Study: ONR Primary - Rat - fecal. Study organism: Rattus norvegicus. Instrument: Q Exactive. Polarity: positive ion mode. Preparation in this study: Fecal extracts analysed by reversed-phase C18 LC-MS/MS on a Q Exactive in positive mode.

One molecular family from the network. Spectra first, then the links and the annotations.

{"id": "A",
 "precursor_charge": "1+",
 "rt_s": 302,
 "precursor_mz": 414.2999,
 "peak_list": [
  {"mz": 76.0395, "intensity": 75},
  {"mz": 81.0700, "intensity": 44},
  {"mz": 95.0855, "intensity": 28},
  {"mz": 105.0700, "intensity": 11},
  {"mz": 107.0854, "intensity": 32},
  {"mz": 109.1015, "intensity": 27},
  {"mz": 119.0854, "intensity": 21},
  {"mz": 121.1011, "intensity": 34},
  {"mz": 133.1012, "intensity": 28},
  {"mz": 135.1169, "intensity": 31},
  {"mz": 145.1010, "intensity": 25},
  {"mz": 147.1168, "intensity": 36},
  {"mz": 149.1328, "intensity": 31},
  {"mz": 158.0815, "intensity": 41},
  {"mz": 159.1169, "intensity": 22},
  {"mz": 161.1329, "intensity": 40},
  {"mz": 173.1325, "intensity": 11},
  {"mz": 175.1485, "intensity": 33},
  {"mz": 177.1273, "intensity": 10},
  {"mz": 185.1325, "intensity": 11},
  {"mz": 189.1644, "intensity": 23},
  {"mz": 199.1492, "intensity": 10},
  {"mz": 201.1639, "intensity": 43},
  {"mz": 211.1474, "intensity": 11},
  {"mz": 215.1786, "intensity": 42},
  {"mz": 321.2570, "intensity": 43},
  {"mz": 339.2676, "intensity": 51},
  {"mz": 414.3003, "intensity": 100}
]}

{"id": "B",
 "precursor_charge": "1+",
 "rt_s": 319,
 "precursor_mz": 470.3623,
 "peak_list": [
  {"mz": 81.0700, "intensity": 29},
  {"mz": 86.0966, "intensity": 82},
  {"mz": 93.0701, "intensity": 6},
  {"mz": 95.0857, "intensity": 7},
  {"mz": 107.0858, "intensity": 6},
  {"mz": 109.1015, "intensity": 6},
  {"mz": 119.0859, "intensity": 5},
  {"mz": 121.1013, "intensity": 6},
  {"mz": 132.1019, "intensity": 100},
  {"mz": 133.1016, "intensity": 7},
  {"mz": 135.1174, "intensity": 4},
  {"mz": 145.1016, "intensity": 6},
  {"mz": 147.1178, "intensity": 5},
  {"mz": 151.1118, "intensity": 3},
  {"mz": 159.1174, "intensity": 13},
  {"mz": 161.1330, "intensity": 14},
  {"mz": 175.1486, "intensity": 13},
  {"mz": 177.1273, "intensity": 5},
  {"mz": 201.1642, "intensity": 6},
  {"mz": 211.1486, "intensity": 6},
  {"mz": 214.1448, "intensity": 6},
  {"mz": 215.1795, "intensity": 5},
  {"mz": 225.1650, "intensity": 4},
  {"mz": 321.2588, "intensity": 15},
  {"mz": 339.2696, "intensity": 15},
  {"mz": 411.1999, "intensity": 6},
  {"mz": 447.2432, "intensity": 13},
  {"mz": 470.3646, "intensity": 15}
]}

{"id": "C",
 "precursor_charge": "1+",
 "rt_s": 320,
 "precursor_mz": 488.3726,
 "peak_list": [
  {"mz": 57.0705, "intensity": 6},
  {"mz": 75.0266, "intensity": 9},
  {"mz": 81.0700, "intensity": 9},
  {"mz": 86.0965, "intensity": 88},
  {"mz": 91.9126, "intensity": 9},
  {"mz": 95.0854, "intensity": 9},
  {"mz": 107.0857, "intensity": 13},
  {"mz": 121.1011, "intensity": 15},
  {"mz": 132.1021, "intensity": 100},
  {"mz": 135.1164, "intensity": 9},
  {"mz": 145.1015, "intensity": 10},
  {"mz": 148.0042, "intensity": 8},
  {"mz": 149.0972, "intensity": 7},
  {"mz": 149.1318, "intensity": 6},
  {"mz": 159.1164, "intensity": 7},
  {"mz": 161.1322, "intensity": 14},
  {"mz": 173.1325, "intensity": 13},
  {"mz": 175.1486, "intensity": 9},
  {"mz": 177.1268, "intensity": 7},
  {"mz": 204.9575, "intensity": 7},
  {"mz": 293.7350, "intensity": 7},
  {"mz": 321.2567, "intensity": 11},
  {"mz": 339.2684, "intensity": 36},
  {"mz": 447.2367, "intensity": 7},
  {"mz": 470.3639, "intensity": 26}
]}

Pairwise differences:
B vs A: delta m/z 56.0624, +C4H8
C vs B: delta m/z 18.0103, +H2O

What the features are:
A: Putatively Glycoursodeoxycholic acid (C26H43NO5, [M+H-2H2O]+): CC(CCC(=O)NCC(=O)O)C1CCC2C3C(O)CC4CC(O)CCC4(C)C3CCC12C
B: Ion formula C30H48NO3+; adduct and structure open.
C: Ion formula C30H50NO4+; adduct and structure open.
